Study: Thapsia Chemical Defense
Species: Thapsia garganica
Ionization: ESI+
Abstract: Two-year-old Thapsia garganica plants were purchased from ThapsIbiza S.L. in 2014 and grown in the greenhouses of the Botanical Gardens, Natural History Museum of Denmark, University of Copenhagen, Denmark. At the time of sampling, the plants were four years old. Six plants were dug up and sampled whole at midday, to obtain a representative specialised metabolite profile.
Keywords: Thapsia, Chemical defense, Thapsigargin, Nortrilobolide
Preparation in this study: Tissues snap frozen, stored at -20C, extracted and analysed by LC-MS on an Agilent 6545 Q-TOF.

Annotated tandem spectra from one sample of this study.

{"title": "F1", "precMz": 483.3837, "precursorCharge": "1+", "rtSec": 309, "MZ": [423.3617, 405.3510, 325.2891, 245.2260, 205.1947, 191.1793, 189.1642, 187.1479, 123.1177, 121.1013, 119.0862, 109.1012, 107.0856, 95.0860], "intensity": [631, 999, 317, 243, 380, 289, 349, 740, 372, 253, 298, 492, 303, 448], "ion": ["C30H47O+", "C30H45+", "C24H37+", "C18H29+", "C15H25+", "C14H23+", "C14H21+", "C14H19+", "", "C9H13+", "C9H11+", "C8H13+", "C8H11+", "C7H11+"]}
C32H51O3+; most likely C32H50O3 as [M+H]+. No structure assigned. (p = 0.72)

{"title": "F2", "precMz": 405.3520, "precursorCharge": "1+", "rtSec": 310, "MZ": [347.2740, 187.1471, 172.1258, 159.1150, 157.1012, 137.1329, 133.1016, 121.1019, 119.0838, 111.1160, 93.0696, 83.0851, 69.0698, 43.0538], "intensity": [506, 999, 421, 839, 547, 594, 540, 596, 488, 580, 450, 564, 559, 583], "ion": ["C26H35+", "C14H19+", "", "", "C12H13+", "C10H17+", "C10H13+", "", "", "C8H15+", "C7H9+", "C6H11+", "C5H9+", "C3H7+"]}
Composition C30H45+; not identified further. This ion alone may not settle the call. (p = 0.90)

{"title": "F3", "precMz": 425.3780, "precursorCharge": "1+", "rtSec": 323, "MZ": [255.2128, 147.1164, 135.1157, 133.1002, 123.1174, 119.0854, 107.0846, 105.0689, 95.0844, 93.0701, 81.0702, 69.0696, 67.0538, 41.0385], "intensity": [551, 458, 445, 484, 798, 620, 900, 576, 999, 597, 882, 905, 525, 599], "ion": ["", "C11H15+", "C10H15+", "C10H13+", "C9H15+", "C9H11+", "C8H11+", "C8H9+", "C7H11+", "C7H9+", "C6H9+", "C5H9+", "C5H7+", "C3H5+"]}
Composition C30H49O+; not identified further. (p = 1.00)

{"title": "F4", "precMz": 383.3675, "precursorCharge": "1+", "rtSec": 329, "MZ": [163.1462, 147.1169, 123.1161, 119.0854, 109.0998, 107.0854, 105.0698, 95.0863, 93.0691, 81.0702, 72.0811, 67.0531, 57.0684, 55.0534], "intensity": [205, 352, 265, 498, 450, 593, 694, 551, 419, 999, 263, 292, 263, 238], "ion": ["", "C11H15+", "C9H15+", "C9H11+", "", "C8H11+", "C8H9+", "", "C7H9+", "C6H9+", "", "", "", "C4H7+"]}
Composition C28H47+; not identified further. (p = 1.00).
Candidates, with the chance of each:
  Campesterol, CC(C)C(C)CCC(C)C1CCC2C3CC=C4CC(O)CCC4(C)C3CCC12C as [M+H-H2O]+: 0.10
  6alpha-hydroxycampestanol, CC(C)C(C)CCC(C)C1CCC2C3CC(O)C4CC(O)CCC4(C)C3CCC12C as [M+H-2H2O]+: 0.06
  not listed: 0.84

{"title": "F5", "precMz": 758.5698, "precursorCharge": "1+", "rtSec": 372, "MZ": [758.5710, 754.4022, 753.6050, 736.3514, 669.4335, 502.3249, 467.3719, 344.7030, 314.2765, 307.1625, 295.1153, 184.0730, 147.0670, 136.0467], "intensity": [999, 10, 6, 6, 17, 6, 13, 23, 10, 8, 6, 173, 16, 15], "ion": ["C42H81NO8P+ (precursor)", "", "", "", "", "", "C28H51O5+", "", "", "", "", "C5H15NO4P+", "", ""]}
Lipid: PC 34:2 (C42H80NO8P, [M+H]+).

{"title": "F6", "precMz": 483.3837, "precursorCharge": "1+", "rtSec": 380, "MZ": [186.2215, 173.1322, 163.1476, 161.1316, 159.1146, 145.1026, 135.1177, 133.1006, 109.1016, 107.0843, 95.0851, 81.0692, 69.0696, 43.0540], "intensity": [655, 628, 247, 462, 251, 269, 331, 468, 583, 467, 473, 999, 251, 247], "ion": ["", "C13H17+", "C12H19+", "C12H17+", "", "", "", "C10H13+", "C8H13+", "", "C7H11+", "C6H9+", "C5H9+", "C3H7+"]}
Composition C32H51O3+; not identified further. (p = 0.99)

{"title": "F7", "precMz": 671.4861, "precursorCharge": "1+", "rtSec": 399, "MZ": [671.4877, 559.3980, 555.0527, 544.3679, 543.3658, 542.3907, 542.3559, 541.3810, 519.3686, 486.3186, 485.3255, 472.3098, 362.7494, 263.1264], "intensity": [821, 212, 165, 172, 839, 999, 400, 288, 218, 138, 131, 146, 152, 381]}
No confident match or formula.

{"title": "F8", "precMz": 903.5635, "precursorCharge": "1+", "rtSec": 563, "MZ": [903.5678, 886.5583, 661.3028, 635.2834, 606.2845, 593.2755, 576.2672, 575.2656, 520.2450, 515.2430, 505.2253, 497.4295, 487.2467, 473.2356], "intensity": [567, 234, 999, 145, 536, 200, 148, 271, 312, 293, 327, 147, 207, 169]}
Unknown.

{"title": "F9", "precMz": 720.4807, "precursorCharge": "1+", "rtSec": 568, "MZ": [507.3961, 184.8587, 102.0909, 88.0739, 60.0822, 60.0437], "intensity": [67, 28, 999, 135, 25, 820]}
No annotation.

{"title": "F10", "precMz": 804.5520, "precursorCharge": "1+", "rtSec": 588, "MZ": [804.5507, 745.4809, 621.4857, 599.5003, 565.4598, 465.2378, 263.2339, 146.9810, 105.0694, 99.0799, 95.0859, 86.0957, 83.0833, 67.0541], "intensity": [72, 178, 719, 359, 62, 101, 87, 999, 91, 65, 58, 161, 64, 99], "ion": ["C44H80NNaO8P+ (precursor)", "", "", "", "", "", "C16H32NaO+", "C2H5NaO4P+", "C8H9+", "C6H11O+", "C7H11+", "C5H12N+", "", "C5H7+"]}
C44H80NNaO8P+; most likely C44H80NO8P as [M+Na]+. No structure assigned. (p = 0.91)
